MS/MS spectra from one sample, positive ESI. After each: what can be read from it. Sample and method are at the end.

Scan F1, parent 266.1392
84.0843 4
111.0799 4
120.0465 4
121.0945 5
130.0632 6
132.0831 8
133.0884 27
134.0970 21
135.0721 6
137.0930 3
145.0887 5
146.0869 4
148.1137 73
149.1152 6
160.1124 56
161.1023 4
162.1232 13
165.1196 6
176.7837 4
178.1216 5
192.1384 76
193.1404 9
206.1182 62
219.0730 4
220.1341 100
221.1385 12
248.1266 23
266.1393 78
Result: Ion formula C14H20NO4+; adduct and structure open. Class: Carboxylic acids and derivatives. tR 196 s.
Assigned peaks: m/z 266.1393 C14H20NO4+ precursor; m/z 220.1341 C13H18NO2+ (loss of CH2O2); m/z 206.1182 C12H16NO2+ (loss of C2H4O2); m/z 192.1384 C12H18NO+ (loss of C2H2O3); m/z 160.1124 C11H14N+; m/z 134.0970 C9H12N+

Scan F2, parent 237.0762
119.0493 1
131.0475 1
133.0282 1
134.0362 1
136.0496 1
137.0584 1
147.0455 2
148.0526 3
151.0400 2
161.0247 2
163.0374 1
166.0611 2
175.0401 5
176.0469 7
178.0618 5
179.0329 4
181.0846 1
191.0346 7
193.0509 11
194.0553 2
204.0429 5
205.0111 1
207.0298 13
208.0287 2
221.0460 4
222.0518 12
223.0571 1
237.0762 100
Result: Likely formula C12H12O5 ([M+H]+, ion C12H13O5+). tR 196 s.
Assigned peaks: m/z 237.0762 C12H13O5+ precursor; m/z 222.0518 C11H10O5+•; m/z 207.0298 C10H7O5+ (loss of C2H6); m/z 204.0429 C11H8O4+•; m/z 191.0346 C10H7O4+ (loss of C2H6O); m/z 178.0618 C10H10O3+•; m/z 176.0469 C10H8O3+•; m/z 175.0401 C10H7O3+ (loss of C2H6O2); m/z 151.0400 C8H7O3+ (loss of C4H6O2); m/z 148.0526 C9H8O2+•; m/z 133.0282 C8H5O2+; m/z 119.0493 C8H7O+

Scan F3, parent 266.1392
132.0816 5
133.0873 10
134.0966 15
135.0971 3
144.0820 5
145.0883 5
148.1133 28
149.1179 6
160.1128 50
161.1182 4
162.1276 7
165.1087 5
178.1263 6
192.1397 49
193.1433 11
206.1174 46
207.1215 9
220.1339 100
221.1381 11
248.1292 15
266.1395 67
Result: Ion formula C14H20NO4+; adduct and structure open. Class: Carboxylic acids and derivatives. tR 197 s.
Assigned peaks: m/z 266.1395 C14H20NO4+ precursor; m/z 248.1292 C14H18NO3+ (loss of H2O); m/z 220.1339 C13H18NO2+ (loss of CH2O2); m/z 206.1174 C12H16NO2+ (loss of C2H4O2); m/z 162.1276 C11H16N+; m/z 160.1128 C11H14N+; m/z 134.0966 C9H12N+; m/z 132.0816 C9H10N+

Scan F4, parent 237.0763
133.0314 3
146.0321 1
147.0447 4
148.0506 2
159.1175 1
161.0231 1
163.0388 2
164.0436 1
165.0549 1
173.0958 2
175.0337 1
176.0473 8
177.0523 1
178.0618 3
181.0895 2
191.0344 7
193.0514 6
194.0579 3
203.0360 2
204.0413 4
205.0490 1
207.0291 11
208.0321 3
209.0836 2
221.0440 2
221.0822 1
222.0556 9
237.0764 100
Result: Likely formula C12H12O5 ([M+H]+, ion C12H13O5+). tR 197 s.
Assigned peaks: m/z 237.0764 C12H13O5+ precursor; m/z 221.0440 C11H9O5+ (loss of CH4); m/z 207.0291 C10H7O5+ (loss of C2H6); m/z 205.0490 C11H9O4+ (loss of CH4O); m/z 204.0413 C11H8O4+•; m/z 194.0579 C10H10O4+•; m/z 191.0344 C10H7O4+ (loss of C2H6O); m/z 178.0618 C10H10O3+•; m/z 176.0473 C10H8O3+•; m/z 165.0549 C9H9O3+ (loss of C3H4O2); m/z 163.0388 C9H7O3+ (loss of C3H6O2); m/z 161.0231 C9H5O3+ (loss of C3H8O2); m/z 147.0447 C9H7O2+ (loss of C3H6O3)

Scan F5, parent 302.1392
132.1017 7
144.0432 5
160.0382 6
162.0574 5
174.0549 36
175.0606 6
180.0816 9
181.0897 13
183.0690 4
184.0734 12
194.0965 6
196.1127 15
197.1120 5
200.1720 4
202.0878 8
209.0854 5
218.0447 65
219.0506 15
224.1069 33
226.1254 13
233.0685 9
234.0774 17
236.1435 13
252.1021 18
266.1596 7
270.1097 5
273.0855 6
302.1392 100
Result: Likely formula C17H19NO4 ([M+H]+, ion C17H20NO4+). tR 197 s.
Assigned peaks: m/z 302.1392 C17H20NO4+ precursor; m/z 252.1021 C16H14NO2+ (loss of CH6O2); m/z 234.0774 C12H12NO4+ (loss of C5H8); m/z 233.0685 C12H11NO4+•; m/z 224.1069 C15H14NO+ (loss of C2H6O3); m/z 218.0447 C11H8NO4+ (loss of C6H12); m/z 196.1127 C14H14N+; m/z 194.0965 C14H12N+; m/z 184.0734 C9H12O4+•; m/z 181.0897 C13H11N+•; m/z 180.0816 C13H10N+; m/z 174.0549 C10H8NO2+; m/z 132.1017 C6H14NO2+

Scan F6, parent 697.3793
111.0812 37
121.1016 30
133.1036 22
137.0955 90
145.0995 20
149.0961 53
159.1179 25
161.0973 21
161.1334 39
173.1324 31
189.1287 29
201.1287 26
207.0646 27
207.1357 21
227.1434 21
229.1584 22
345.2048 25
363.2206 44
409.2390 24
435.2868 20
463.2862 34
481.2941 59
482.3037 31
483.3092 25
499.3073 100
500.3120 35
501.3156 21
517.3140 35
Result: Ion formula C36H57O13+; adduct and structure open. tR 218 s.
Assigned peaks: m/z 499.3073 C30H43O6+; m/z 483.3092 C30H43O5+; m/z 482.3037 C30H42O5+•; m/z 229.1584 C16H21O+; m/z 227.1434 C16H19O+; m/z 207.0646 C11H11O4+; m/z 173.1324 C13H17+; m/z 161.1334 C12H17+; m/z 161.0973 C11H13O+; m/z 159.1179 C12H15+; m/z 149.0961 C10H13O+; m/z 137.0955 C9H13O+; m/z 121.1016 C9H13+; m/z 111.0812 C7H11O+

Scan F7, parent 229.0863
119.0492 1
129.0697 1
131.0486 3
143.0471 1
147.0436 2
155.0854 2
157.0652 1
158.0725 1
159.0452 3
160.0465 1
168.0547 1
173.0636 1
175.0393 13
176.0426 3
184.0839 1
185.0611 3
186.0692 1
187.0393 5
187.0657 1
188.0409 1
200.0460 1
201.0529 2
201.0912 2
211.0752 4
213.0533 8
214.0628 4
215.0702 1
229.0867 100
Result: Likely formula C14H12O3 ([M+H]+, ion C14H13O3+). tR 222 s.
Assigned peaks: m/z 229.0867 C14H13O3+ precursor; m/z 215.0702 C13H11O3+ (loss of CH2); m/z 214.0628 C13H10O3+•; m/z 211.0752 C14H11O2+ (loss of H2O); m/z 201.0912 C13H13O2+ (loss of CO); m/z 187.0393 C11H7O3+ (loss of C3H6); m/z 175.0393 C10H7O3+ (loss of C4H6); m/z 159.0452 C10H7O2+ (loss of C4H6O); m/z 158.0725 C11H10O+•; m/z 157.0652 C11H9O+ (loss of C3H4O2); m/z 155.0854 C12H11+ (loss of C2H2O3); m/z 147.0436 C9H7O2+ (loss of C5H6O); m/z 131.0486 C9H7O+ (loss of C5H6O2); m/z 129.0697 C10H9+; m/z 119.0492 C8H7O+
Ranked candidates for C14H12O3 [M+H]+: 0.09 Seselin, CC1(C)C=Cc2c(ccc3ccc(=O)oc23)O1; 0.09 Xanthyletin, CC1(C)C=Cc2cc3ccc(=O)oc3cc2O1; 0.82 other

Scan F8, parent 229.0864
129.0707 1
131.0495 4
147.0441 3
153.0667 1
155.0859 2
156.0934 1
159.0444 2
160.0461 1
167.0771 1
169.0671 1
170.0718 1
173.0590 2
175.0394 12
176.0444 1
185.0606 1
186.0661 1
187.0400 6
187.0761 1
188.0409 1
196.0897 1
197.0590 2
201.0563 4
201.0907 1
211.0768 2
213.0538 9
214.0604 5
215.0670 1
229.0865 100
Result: Ion formula C14H13O3+; adduct and structure open. Another ion of the same compound would help confirm this. tR 222 s.
Assigned peaks: m/z 229.0865 C14H13O3+ precursor; m/z 201.0907 C13H13O2+ (loss of CO); m/z 197.0590 C13H9O2+ (loss of CH4O); m/z 187.0761 C12H11O2+ (loss of C2H2O); m/z 187.0400 C11H7O3+ (loss of C3H6); m/z 185.0606 C12H9O2+ (loss of C2H4O); m/z 175.0394 C10H7O3+ (loss of C4H6); m/z 173.0590 C11H9O2+ (loss of C3H4O); m/z 159.0444 C10H7O2+ (loss of C4H6O); m/z 155.0859 C12H11+ (loss of C2H2O3); m/z 147.0441 C9H7O2+ (loss of C5H6O); m/z 131.0495 C9H7O+ (loss of C5H6O2); m/z 129.0707 C10H9+

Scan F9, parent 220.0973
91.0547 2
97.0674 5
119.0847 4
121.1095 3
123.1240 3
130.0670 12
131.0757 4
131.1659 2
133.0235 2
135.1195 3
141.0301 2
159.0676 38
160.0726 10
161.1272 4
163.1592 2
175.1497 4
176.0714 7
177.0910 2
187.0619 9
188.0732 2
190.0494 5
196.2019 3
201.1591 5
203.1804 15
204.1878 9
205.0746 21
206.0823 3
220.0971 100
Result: Ion formula C12H14NO3+; adduct and structure open. tR 231 s.
Assigned peaks: m/z 220.0971 C12H14NO3+ precursor; m/z 206.0823 C11H12NO3+ (loss of CH2); m/z 205.0746 C11H11NO3+•; m/z 190.0494 C10H8NO3+ (loss of C2H6); m/z 177.0910 C11H13O2+ (loss of HNCO); m/z 176.0714 C10H10NO2+ (loss of C2H4O); m/z 159.0676 C10H9NO+•; m/z 119.0847 C9H11+; m/z 91.0547 C7H7+

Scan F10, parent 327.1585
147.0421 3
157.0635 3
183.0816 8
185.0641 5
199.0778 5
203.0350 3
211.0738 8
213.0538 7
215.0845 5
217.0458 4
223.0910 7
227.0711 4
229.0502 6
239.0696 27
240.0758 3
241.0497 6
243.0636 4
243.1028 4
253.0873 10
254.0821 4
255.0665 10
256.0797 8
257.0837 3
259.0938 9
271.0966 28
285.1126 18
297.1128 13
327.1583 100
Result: Likely formula C20H22O4 ([M+H]+, ion C20H23O4+). tR 234 s.
Assigned peaks: m/z 327.1583 C20H23O4+ precursor; m/z 297.1128 C18H17O4+ (loss of C2H6); m/z 285.1126 C17H17O4+ (loss of C3H6); m/z 271.0966 C16H15O4+ (loss of C4H8); m/z 255.0665 C15H11O4+ (loss of C5H12); m/z 253.0873 C16H13O3+ (loss of C4H10O); m/z 243.1028 C15H15O3+ (loss of C5H8O); m/z 241.0497 C14H9O4+ (loss of C6H14); m/z 229.0502 C13H9O4+ (loss of C7H14); m/z 227.0711 C14H11O3+; m/z 203.0350 C11H7O4+; m/z 183.0816 C13H11O+
Ranked candidates for C20H22O4 [M+H]+: 0.29 Dentatin, C=CC(C)(C)c1c2c(c(OC)c3ccc(=O)oc13)C=CC(C)(C)O2; 0.17 C=CC(C)(C)c1c(OC)c2c(c3ccc(=O)oc13)OC(C)(C)C=C2; 0.54 other

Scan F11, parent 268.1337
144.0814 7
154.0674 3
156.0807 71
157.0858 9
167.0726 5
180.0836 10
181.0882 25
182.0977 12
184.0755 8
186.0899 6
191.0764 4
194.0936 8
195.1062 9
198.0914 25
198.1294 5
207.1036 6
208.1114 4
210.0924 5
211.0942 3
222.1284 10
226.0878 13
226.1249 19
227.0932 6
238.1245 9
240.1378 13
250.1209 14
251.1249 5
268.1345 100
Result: Ion formula C17H18NO2+; adduct and structure open. tR 235 s.
Assigned peaks: m/z 268.1345 C17H18NO2+ precursor; m/z 240.1378 C16H18NO+ (loss of CO); m/z 222.1284 C16H16N+ (loss of CH2O2); m/z 210.0924 C14H12NO+ (loss of C3H6O); m/z 198.0914 C13H12NO+ (loss of C4H6O); m/z 184.0755 C12H10NO+ (loss of C5H8O); m/z 181.0882 C13H11N+•; m/z 156.0807 C11H10N+; m/z 144.0814 C10H10N+

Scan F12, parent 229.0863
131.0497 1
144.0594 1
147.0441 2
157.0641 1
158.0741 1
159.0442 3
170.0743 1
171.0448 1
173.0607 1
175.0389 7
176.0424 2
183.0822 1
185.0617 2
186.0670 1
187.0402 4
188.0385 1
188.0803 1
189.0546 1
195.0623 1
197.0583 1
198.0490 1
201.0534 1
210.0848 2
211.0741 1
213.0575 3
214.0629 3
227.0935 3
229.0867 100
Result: Likely formula C14H12O3 ([M+H]+, ion C14H13O3+). tR 243 s.
Assigned peaks: m/z 229.0867 C14H13O3+ precursor; m/z 214.0629 C13H10O3+•; m/z 189.0546 C11H9O3+ (loss of C3H4); m/z 187.0402 C11H7O3+ (loss of C3H6); m/z 186.0670 C12H10O2+•; m/z 175.0389 C10H7O3+ (loss of C4H6); m/z 173.0607 C11H9O2+ (loss of C3H4O); m/z 171.0448 C11H7O2+ (loss of C3H6O); m/z 159.0442 C10H7O2+ (loss of C4H6O); m/z 157.0641 C11H9O+ (loss of C3H4O2); m/z 147.0441 C9H7O2+ (loss of C5H6O); m/z 131.0497 C9H7O+ (loss of C5H6O2)
Ranked candidates for C14H12O3 [M+H]+: 0.19 Seselin, CC1(C)C=Cc2c(ccc3ccc(=O)oc23)O1; 0.11 Xanthyletin, CC1(C)C=Cc2cc3ccc(=O)oc3cc2O1; 0.70 other

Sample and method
Sample origin: Citrus sinensis
MS platform: maXis 4G
Preparation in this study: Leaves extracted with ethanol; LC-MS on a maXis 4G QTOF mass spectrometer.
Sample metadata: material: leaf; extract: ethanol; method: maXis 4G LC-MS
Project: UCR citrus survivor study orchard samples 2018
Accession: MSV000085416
